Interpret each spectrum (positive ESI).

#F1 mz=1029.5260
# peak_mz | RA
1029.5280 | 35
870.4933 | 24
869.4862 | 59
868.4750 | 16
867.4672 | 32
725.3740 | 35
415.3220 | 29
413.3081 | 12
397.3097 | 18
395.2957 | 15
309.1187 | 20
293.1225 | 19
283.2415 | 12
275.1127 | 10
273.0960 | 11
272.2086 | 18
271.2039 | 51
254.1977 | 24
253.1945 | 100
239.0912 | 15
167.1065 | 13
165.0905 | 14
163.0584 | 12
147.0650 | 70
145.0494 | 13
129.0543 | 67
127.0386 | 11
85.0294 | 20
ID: Composition C51H81O21+; not identified further. Likely class: Steroids and steroid derivatives. Confidence 0.98. Observed at 277 s.
Annotated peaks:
  127.0386: C6H7O3+
  129.0543: C6H9O3+
  145.0494: C6H9O4+
  147.0650: C6H11O4+
  165.0905: C10H13O2+
  167.1065: C10H15O2+
  239.0912: C12H15O5+
  253.1945: C19H25+
  273.0960: C12H17O7+
  275.1127: C12H19O7+
  283.2415: C21H31+
  293.1225: C12H21O8+
  309.1187: C12H21O9+
  395.2957: C27H39O2+
  397.3097: C27H41O2+
  415.3220: C27H43O3+
  725.3740: C37H57O14+
  869.4862: C45H73O16+ loss of C6H8O5
  870.4933: C45H74O16+•
  1029.5280: precursor

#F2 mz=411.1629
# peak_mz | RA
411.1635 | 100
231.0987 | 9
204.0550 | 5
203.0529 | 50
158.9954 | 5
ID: Likely formula C18H28O9 ([M+Na]+, ion C18H28NaO9+). Confidence 0.96. Observed at 177 s.
Annotated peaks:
  203.0529: C6H12NaO6+
  231.0987: C12H16NaO3+ loss of C6H12O6
  411.1635: precursor

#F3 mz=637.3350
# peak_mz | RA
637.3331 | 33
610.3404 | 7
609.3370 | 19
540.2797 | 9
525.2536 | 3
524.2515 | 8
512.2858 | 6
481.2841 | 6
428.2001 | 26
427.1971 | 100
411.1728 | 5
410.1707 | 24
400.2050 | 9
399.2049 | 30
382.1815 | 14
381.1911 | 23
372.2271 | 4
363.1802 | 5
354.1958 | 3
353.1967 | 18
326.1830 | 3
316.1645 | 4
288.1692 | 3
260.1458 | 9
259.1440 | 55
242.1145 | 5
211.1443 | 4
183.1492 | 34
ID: Likely formula C33H44N6O7 ([M+H]+, ion C33H45N6O7+). Confidence 0.90. Observed at 320 s.
Chance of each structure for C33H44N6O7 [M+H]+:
  0.07 CC(C)CC1NC(=O)C2CCCN2C(=O)C(NC(=O)C2CCC(=O)N2)C(C(C)C)c2ccc3c(c[nH]c3c2)CC(C(=O)O)NC1=O (in silico)
  0.07 CCC(C)C1NC(=O)C2CCCN2C(=O)C(NC(=O)C2CCC(=O)N2)C(C(C)C)c2ccc3c(c[nH]c3c2)CC(C(=O)O)NC1=O (in silico)
  0.86 not listed
Annotated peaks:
  183.1492: C10H19N2O+
  211.1443: C11H19N2O2+
  259.1440: C15H19N2O2+
  316.1645: C17H22N3O3+
  372.2271: C21H30N3O3+
  382.1815: C26H24NO2+
  400.2050: C30H26N+
  410.1707: C22H24N3O5+
  427.1971: C22H27N4O5+
  512.2858: C27H38N5O5+ loss of C6H7NO2
  540.2797: C28H38N5O6+ loss of C5H7NO
  609.3370: C32H45N6O6+ loss of CO
  637.3331: precursor

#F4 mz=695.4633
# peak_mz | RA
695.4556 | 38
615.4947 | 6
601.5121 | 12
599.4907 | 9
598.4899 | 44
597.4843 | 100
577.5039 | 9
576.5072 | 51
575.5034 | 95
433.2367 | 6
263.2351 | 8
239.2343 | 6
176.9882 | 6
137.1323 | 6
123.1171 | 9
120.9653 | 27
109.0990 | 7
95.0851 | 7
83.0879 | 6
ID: Likely formula C37H69O8P ([M+Na]+, ion C37H69NaO8P+). Likely class: Glycerophospholipids. Confidence 0.94. Observed at 693 s.
Annotated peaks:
  95.0851: C7H11+
  123.1171: C9H15+
  137.1323: C10H17+
  263.2351: C16H32NaO+
  597.4843: C37H66NaO4+ loss of H3PO4
  615.4947: C37H68NaO5+ loss of HPO3
  695.4556: precursor

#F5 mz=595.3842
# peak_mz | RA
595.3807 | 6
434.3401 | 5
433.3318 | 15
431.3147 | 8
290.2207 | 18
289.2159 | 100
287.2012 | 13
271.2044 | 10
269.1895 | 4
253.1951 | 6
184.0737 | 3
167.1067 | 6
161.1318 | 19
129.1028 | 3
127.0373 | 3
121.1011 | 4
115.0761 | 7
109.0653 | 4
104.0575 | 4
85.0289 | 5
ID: Likely formula C33H54O9 ([M+H]+, ion C33H55O9+). Likely class: Steroids and steroid derivatives. Confidence 0.92. Observed at 260 s.
Annotated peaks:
  85.0289: C4H5O2+
  115.0761: C6H11O2+
  161.1318: C12H17+
  167.1067: C10H15O2+
  253.1951: C19H25+
  271.2044: C19H27O+
  287.2012: C19H27O2+
  289.2159: C19H29O2+
  431.3147: C27H43O4+ loss of C6H12O5
  433.3318: C27H45O4+ loss of C6H10O5
  595.3807: precursor

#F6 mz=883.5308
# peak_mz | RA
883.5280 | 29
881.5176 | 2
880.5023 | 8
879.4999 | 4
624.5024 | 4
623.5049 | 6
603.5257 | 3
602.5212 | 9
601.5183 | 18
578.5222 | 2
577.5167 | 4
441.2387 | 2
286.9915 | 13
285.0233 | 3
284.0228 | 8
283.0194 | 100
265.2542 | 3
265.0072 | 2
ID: Likely formula C45H81O13P ([M+Na]+, ion C45H81NaO13P+). Likely class: Glycerophospholipids. Confidence 0.93. Observed at 607 s.
Annotated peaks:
  283.0194: C6H13NaO9P+
  286.9915: C8H9NaO8P+
  623.5049: C41H67O4+
  883.5280: precursor

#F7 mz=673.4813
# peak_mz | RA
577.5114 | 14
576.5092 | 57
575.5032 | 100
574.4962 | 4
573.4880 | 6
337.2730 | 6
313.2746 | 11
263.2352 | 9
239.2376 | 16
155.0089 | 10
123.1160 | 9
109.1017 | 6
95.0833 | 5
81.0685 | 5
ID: Likely formula C37H69O8P ([M+H]+, ion C37H70O8P+). Likely class: Glycerophospholipids. Confidence 1.00. Observed at 652 s.
Annotated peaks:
  109.1017: C8H13+
  123.1160: C9H15+
  239.2376: C16H31O+
  313.2746: C19H37O3+
  337.2730: C21H37O3+
  573.4880: C37H65O4+ loss of H5O4P
  575.5032: C37H67O4+ loss of H3PO4
  576.5092: C37H68O4+•

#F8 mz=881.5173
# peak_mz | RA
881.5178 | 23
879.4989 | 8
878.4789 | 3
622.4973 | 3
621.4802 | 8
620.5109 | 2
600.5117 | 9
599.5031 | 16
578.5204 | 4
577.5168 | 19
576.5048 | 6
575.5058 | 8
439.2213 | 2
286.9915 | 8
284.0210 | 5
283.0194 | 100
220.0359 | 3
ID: Likely formula C45H79O13P ([M+Na]+, ion C45H79NaO13P+). Likely class: Glycerophospholipids. Confidence 0.96. Observed at 537 s.
Annotated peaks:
  283.0194: C6H13NaO9P+
  286.9915: C8H9NaO8P+
  599.5031: C39H67O4+
  881.5178: precursor

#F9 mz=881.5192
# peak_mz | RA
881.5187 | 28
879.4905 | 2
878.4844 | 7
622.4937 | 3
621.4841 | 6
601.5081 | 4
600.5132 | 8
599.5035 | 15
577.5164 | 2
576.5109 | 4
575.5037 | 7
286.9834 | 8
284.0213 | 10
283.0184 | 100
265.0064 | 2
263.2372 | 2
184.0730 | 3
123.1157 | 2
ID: Likely formula C45H79O13P ([M+Na]+, ion C45H79NaO13P+). Likely class: Glycerophospholipids. Confidence 0.97. Observed at 506 s.
Annotated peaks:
  283.0184: C6H13NaO9P+
  575.5037: C37H67O4+
  599.5035: C39H67O4+
  881.5187: precursor

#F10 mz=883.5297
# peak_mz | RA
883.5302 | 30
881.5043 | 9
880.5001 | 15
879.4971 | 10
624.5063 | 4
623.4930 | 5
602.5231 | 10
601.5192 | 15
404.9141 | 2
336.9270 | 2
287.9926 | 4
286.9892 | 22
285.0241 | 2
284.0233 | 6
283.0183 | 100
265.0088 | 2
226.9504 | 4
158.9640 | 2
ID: Likely formula C45H81O13P ([M+Na]+, ion C45H81NaO13P+). Likely class: Glycerophospholipids. Confidence 0.92. Observed at 789 s.
Annotated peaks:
  283.0183: C6H13NaO9P+
  601.5192: C39H69O4+
  883.5302: precursor

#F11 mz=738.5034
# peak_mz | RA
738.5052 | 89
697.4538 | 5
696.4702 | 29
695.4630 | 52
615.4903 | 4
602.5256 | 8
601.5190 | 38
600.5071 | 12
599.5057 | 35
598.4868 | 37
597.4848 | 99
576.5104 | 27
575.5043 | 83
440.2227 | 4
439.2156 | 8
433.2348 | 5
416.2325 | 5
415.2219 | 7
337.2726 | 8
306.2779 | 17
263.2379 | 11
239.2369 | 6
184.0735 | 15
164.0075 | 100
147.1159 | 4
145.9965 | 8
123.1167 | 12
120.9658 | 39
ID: Composition C39H74NNaO8P+; not identified further. Likely class: Glycerophospholipids. Confidence 0.98. Observed at 567 s.
Annotated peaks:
  123.1167: C9H15+
  164.0075: C2H8NNaO4P+
  239.2369: C16H31O+
  263.2379: C18H31O+
  306.2779: C20H36NO+
  337.2726: C21H37O3+
  433.2348: C21H38O7P+
  575.5043: C37H67O4+ loss of C2H7NNaO4P
  602.5256: C35H73NO4P+ loss of C4HNaO4
  695.4630: C37H69NaO8P+ loss of C2H5N
  738.5052: precursor

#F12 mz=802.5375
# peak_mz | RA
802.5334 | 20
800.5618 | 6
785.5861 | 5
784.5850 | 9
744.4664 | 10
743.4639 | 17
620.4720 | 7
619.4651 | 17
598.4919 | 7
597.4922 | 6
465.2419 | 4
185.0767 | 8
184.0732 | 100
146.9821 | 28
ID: Composition C44H78NNaO8P+; not identified further. Likely class: Glycerophospholipids. Confidence 0.94. Observed at 526 s.
Annotated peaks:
  146.9821: C2H5NaO4P+
  598.4919: C33H70NNaO4P+
  743.4639: C41H69NaO8P+ loss of C3H9N
  802.5334: precursor

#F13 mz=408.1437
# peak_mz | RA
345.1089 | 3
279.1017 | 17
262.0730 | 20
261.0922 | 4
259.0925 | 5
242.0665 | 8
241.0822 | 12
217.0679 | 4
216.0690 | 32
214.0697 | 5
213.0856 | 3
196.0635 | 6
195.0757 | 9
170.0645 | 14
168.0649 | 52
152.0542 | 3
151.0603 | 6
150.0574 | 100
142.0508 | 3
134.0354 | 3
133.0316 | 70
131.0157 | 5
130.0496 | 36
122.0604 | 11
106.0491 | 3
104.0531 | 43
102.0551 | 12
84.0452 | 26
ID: Likely formula C15H25N3O8S ([M+H]+, ion C15H26N3O8S+). Likely class: Carboxylic acids and derivatives. Confidence 0.97. Observed at 42 s.
Chance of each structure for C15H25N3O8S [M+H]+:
  0.23 gamma-Glutamyl-gamma-glutamyl-methionine, CSCCC(NC(=O)CCC(NC(=O)CCC(N)C(=O)O)C(=O)O)C(=O)O
  0.03 CSCCC(NC(=O)CCC(N)C(=O)NC(CCC(=O)O)C(=O)O)C(=O)O (in silico)
  0.74 not listed
Annotated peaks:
  84.0452: C4H6NO+
  102.0551: C4H8NO2+
  104.0531: C4H10NS+
  122.0604: C7H8NO+
  130.0496: C5H8NO3+
  131.0157: C5H7O2S+
  133.0316: C5H9O2S+
  150.0574: C5H12NO2S+
  168.0649: C8H10NO3+
  195.0757: C9H11N2O3+
  196.0635: C6H14NO4S+
  216.0690: C9H14NO3S+ loss of C6H12N2O5
  241.0822: C10H13N2O5+ loss of C5H13NO3S
  242.0665: C10H12NO6+ loss of C5H14N2O2S
  259.0925: C10H15N2O6+ loss of C5H11NO2S
  262.0730: C10H16NO5S+ loss of C5H10N2O3
  279.1017: C10H19N2O5S+ loss of C5H7NO3

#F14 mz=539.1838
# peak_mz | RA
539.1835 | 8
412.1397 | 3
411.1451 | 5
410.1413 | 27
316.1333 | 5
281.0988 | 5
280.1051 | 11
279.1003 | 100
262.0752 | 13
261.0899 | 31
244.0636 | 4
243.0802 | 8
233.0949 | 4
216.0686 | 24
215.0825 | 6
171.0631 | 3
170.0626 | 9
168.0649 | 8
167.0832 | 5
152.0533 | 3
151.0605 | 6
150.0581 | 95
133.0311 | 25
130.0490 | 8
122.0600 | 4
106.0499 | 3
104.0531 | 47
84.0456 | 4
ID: Likely formula C20H34N4O9S2 ([M+H]+, ion C20H35N4O9S2+). Likely class: Carboxylic acids and derivatives. Confidence 0.97. Observed at 182 s.
Chance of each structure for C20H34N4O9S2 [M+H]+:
  0.19 CSCCC(NC(=O)CCC(NC(=O)C(CCSC)NC(=O)CCC(N)C(=O)O)C(=O)O)C(=O)O (in silico)
  0.81 not listed
Annotated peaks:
  104.0531: C4H10NS+
  130.0490: C5H8NO3+
  133.0311: C5H9O2S+
  150.0581: C5H12NO2S+
  168.0649: C8H10NO3+
  170.0626: C8H12NOS+
  216.0686: C9H14NO3S+
  410.1413: C15H28N3O6S2+ loss of C5H7NO3
  539.1835: precursor

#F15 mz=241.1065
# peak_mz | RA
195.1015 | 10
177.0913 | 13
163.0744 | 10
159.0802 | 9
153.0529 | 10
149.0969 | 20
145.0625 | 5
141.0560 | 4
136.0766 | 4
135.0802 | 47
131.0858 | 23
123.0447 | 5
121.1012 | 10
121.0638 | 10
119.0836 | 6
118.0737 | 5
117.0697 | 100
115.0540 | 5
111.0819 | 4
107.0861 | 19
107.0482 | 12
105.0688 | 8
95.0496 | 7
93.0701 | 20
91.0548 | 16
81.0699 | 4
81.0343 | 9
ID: Likely formula C12H16O5 ([M+H]+, ion C12H17O5+). Confidence 0.92. Observed at 199 s.
Annotated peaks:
  81.0343: C5H5O+ loss of C7H12O4
  81.0699: C6H9+ loss of C6H8O5
  91.0548: C7H7+ loss of C5H10O5
  93.0701: C7H9+ loss of C5H8O5
  95.0496: C6H7O+ loss of C6H10O4
  105.0688: C8H9+ loss of C4H8O5
  107.0482: C7H7O+ loss of C5H10O4
  107.0861: C8H11+ loss of C4H6O5
  115.0540: C9H7+ loss of C3H10O5
  117.0697: C9H9+ loss of C3H8O5
  121.0638: C8H9O+ loss of C4H8O4
  121.1012: C9H13+ loss of C3H4O5
  123.0447: C7H7O2+ loss of C5H10O3
  131.0858: C10H11+ loss of C2H6O5
  135.0802: C9H11O+ loss of C3H6O4
  159.0802: C11H11O+ loss of CH6O4
  163.0744: C10H11O2+ loss of C2H6O3
  177.0913: C11H13O2+ loss of CH2O2 + H2O
  195.1015: C11H15O3+ loss of CH2O2

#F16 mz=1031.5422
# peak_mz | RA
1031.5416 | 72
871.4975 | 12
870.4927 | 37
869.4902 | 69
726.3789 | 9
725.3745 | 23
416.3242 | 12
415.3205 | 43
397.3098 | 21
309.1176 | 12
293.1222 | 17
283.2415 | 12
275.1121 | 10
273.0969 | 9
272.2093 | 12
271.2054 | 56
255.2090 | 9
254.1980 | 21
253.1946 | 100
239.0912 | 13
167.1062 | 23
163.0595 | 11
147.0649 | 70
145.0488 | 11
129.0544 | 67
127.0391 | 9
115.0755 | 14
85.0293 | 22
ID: Composition C51H83O21+; not identified further. Likely class: Steroids and steroid derivatives. Confidence 1.00. Observed at 279 s.
Annotated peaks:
  115.0755: C6H11O2+
  127.0391: C6H7O3+
  129.0544: C6H9O3+
  145.0488: C6H9O4+
  147.0649: C6H11O4+
  163.0595: C6H11O5+
  167.1062: C10H15O2+
  239.0912: C12H15O5+
  253.1946: C19H25+
  271.2054: C19H27O+
  273.0969: C12H17O7+
  275.1121: C12H19O7+
  283.2415: C21H31+
  293.1222: C12H21O8+
  309.1176: C12H21O9+
  397.3098: C27H41O2+
  415.3205: C27H43O3+
  725.3745: C37H57O14+
  869.4902: C45H73O16+ loss of C6H10O5
  870.4927: C45H74O16+•
  1031.5416: precursor

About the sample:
Source given for the study: food metagenome
MS platform: maXis
Sample: material: food; extract: ethanol-water; method: C18 reverse phase, positive ESI, maXis Impact HD
Data set: GFOP - Food - Plate1-26;28
